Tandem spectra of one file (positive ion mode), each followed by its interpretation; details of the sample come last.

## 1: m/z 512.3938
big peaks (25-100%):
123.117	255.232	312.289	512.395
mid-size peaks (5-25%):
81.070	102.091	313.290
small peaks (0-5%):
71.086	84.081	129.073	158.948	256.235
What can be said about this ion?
Fragment formulas: 312.289 C19H38NO2+, 255.232 C16H31O2+, 123.117 C9H15+, 102.091 C5H12NO+, 84.081 C5H10N+, 81.070 C6H9+. Ion formula probably C29H54NO6+. It comes off at 382 s.

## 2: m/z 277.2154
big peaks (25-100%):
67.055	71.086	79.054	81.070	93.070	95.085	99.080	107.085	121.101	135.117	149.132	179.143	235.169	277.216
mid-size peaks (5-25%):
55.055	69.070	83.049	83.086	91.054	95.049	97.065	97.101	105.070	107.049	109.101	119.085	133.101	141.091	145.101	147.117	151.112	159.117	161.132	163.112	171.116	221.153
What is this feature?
Peaks explained: 179.143 C12H19O+, 135.117 C10H15+, 107.085 C8H11+, 93.070 C7H9+. Composition C18H29O2+; not identified further. It comes off at 384 s.

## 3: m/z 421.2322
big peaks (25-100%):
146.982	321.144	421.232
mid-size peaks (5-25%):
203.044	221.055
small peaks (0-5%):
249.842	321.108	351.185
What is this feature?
Fragment formulas: 321.144 C12H27NaO6P+, 221.055 C6H15NaO5P+, 203.044 C6H13NaO4P+, 146.982 C2H5NaO4P+. C18H39NaO7P+; most likely C18H39O7P as [M+Na]+. No structure assigned. Class: Organic phosphoric acids and derivatives. It comes off at 384 s.
Chance of each structure for C18H39O7P [M+Na]+: Tri(butoxyethyl)phosphate, CCCCOCCOP(=O)(OCCOCCCC)OCCOCCCC (17%); other (83%)

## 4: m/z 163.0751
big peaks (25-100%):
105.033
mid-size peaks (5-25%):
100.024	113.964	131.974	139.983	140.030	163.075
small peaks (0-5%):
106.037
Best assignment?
Composition C10H11O2+; not identified further. It comes off at 387 s.
Chance of each structure: 3-hydroxypropyl benzoate, O=C(OCCCO)c1ccccc1 as [M+H-H2O]+ (5%); Benzoylacetone, CC(=O)CC(=O)c1ccccc1 as [M+H]+ (5%); Allyl benzoate, C=CCOC(=O)c1ccccc1 as [M+H]+ (4%); other (86%)

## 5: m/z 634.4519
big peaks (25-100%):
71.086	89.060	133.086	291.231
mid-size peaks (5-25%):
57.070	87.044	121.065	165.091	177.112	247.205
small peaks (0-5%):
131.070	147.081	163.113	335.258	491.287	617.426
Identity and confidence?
Main product ions: 133.086 C6H13O3+, 89.060 C4H9O2+, 71.086 C5H11+. Level 2: Nonoxynol-9 | C33H60O10 | [M+NH4]+ | C(O)COCCOCCOCCOCCOCCOCCOCCOCCOc1ccc(CCCCCCCCC)cc1 No standard was run, so an isomer is possible. It comes off at 396 s.

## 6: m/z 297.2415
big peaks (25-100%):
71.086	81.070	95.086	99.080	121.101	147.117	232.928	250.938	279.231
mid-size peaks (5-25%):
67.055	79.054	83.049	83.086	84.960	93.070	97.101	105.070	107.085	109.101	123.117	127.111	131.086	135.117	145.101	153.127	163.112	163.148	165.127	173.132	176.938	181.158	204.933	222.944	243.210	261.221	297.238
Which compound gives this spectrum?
Peaks explained: 279.231 C18H31O2+, 147.117 C11H15+, 99.080 C6H11O+, 95.086 C7H11+, 81.070 C6H9+, 71.086 C5H11+. Composition C18H33O3+; not identified further. It comes off at 398 s.

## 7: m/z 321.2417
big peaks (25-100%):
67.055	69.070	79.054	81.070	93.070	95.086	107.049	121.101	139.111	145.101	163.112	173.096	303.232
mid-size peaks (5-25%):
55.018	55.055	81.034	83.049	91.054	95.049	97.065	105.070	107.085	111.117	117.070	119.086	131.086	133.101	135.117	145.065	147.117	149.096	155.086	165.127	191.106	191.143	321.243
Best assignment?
Main product ions: 121.101 C9H13+, 69.070 C5H9+. Composition C20H33O3+; not identified further. It comes off at 407 s.

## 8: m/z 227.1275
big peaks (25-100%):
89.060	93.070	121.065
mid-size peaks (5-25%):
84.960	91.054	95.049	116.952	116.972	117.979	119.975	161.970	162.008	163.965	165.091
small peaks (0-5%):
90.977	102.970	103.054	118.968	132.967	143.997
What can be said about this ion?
Fragment formulas: 121.065 C8H9O+, 93.070 C7H9+, 89.060 C4H9O2+. Composition C12H19O4+; not identified further. May be an in-source fragment. It comes off at 407 s.

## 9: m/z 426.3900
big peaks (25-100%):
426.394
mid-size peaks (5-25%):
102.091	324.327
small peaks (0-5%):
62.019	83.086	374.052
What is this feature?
Unknown. It comes off at 416 s.

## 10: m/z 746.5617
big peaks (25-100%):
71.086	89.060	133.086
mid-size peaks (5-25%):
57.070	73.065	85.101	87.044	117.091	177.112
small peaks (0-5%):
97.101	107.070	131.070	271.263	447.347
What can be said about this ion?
Fragments: 133.086 C6H13O3+, 89.060 C4H9O2+, 71.086 C5H11+. C37H80NO13+; most likely C37H76O13 as [M+NH4]+. No structure assigned. Class: Organooxygen compounds. It comes off at 432 s.
Chance of each structure for C37H76O13 [M+NH4]+: CCCCCCCCCCCCCOCCOCCOCCOCCOCCOCCOCCOCCOCCOCCOCCOCCO (30%); CC(C)CCCCCCCCCCOCCOCCOCCOCCOCCOCCOCCOCCOCCOCCOCCOCCO (6%); other (64%)

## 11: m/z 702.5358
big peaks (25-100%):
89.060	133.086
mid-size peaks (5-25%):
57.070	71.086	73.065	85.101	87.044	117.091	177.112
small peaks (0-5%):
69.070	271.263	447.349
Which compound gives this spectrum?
Peaks explained: 133.086 C6H13O3+, 89.060 C4H9O2+, 71.086 C5H11+. C35H76NO12+; most likely C35H72O12 as [M+NH4]+. No structure assigned. It comes off at 432 s.
Chance of each structure for C35H72O12 [M+NH4]+: CCCCCCCCCCCCCOCCOCCOCCOCCOCCOCCOCCOCCOCCOCCOCCO (30%); CC(C)CCCCCCCCCCOCCOCCOCCOCCOCCOCCOCCOCCOCCOCCOCCO (8%); other (62%)

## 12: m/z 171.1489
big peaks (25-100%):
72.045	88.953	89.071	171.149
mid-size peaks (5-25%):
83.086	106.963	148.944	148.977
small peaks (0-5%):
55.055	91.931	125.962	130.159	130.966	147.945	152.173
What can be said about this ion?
Main product ions: 89.071 C3H9N2O+, 83.086 C6H11+, 72.045 C3H6NO+, 55.055 C4H7+. C9H19N2O+; most likely C9H18N2O as [M+H]+. No structure assigned. It comes off at 432 s.
Chance of each structure for C9H18N2O [M+H]+: 3-Cyclohexyl-1,1-dimethylurea, CN(C)C(=O)NC1CCCCC1 (50%); other (50%)

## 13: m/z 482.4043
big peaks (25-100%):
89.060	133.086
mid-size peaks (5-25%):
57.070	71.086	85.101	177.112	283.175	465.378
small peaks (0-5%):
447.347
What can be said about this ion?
C25H56NO7+; most likely C25H52O7 as [M+NH4]+. No structure assigned. It comes off at 433 s.
Chance of each structure for C25H52O7 [M+NH4]+: CCCCCCCCCCCCCOCCOCCOCCOCCOCCOCCO (30%); CC(C)CCCCCCCCCCOCCOCCOCCOCCOCCOCCO (11%); other (59%)

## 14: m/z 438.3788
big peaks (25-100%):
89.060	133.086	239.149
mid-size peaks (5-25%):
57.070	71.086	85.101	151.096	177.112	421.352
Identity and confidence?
Assigned ions: 421.352 C23H49O6+, 239.149 C10H23O6+, 151.096 C6H15O4+, 85.101 C6H13+, 71.086 C5H11+, 57.070 C4H9+. C23H52NO6+; most likely C23H48O6 as [M+NH4]+. No structure assigned. Class: Organooxygen compounds. It comes off at 434 s.
Chance of each structure for C23H48O6 [M+NH4]+: 2-[2-[2-[2-(2-tridecoxyethoxy)ethoxy]ethoxy]ethoxy]ethanol, CCCCCCCCCCCCCOCCOCCOCCOCCOCCO (30%); other (70%)

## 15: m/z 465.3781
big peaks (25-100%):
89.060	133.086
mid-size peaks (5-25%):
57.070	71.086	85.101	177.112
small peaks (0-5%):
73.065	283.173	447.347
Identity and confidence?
Peaks explained: 85.101 C6H13+, 73.065 C4H9O+, 71.086 C5H11+, 57.070 C4H9+. C25H53O7+; most likely C25H52O7 as [M+H]+. No structure assigned. It comes off at 441 s.
Chance of each structure for C25H52O7 [M+H]+: CCCCCCCCCCCCCOCCOCCOCCOCCOCCOCCO (30%); CC(C)CCCCCCCCCCOCCOCCOCCOCCOCCOCCO (12%); other (58%)

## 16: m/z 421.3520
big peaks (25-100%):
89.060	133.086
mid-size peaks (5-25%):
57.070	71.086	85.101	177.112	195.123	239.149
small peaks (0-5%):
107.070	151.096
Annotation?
Fragment formulas: 239.149 C10H23O6+, 85.101 C6H13+, 71.086 C5H11+, 57.070 C4H9+. C23H49O6+; most likely C23H48O6 as [M+H]+. No structure assigned. It comes off at 443 s.
Chance of each structure for C23H48O6 [M+H]+: 2-[2-[2-[2-(2-tridecoxyethoxy)ethoxy]ethoxy]ethoxy]ethanol, CCCCCCCCCCCCCOCCOCCOCCOCCOCCO (48%); other (52%)

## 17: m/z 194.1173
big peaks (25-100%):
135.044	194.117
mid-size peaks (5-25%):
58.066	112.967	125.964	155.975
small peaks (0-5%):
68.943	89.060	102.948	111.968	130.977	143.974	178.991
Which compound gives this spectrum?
Main product ions: 135.044 C8H7O2+, 58.066 C3H8N+. Composition C11H16NO2+; not identified further. It comes off at 446 s.

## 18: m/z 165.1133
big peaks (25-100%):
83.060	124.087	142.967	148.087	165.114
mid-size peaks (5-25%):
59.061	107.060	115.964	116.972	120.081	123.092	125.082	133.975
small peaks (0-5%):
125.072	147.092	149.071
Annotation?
Fragment formulas: 148.087 C8H10N3+, 125.082 C5H9N4+, 124.087 C6H10N3+, 107.060 C6H7N2+, 83.060 C4H7N2+, 59.061 C2H7N2+. Composition C8H13N4+; not identified further. It comes off at 499 s.

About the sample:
Organism: Homo sapiens
Acquired on: Q Exactive
Sample: extract: 80% methanol; time: waking; material: saliva
Data set: SEED - Saliva Dataset
Tags: saliva, human, SEED
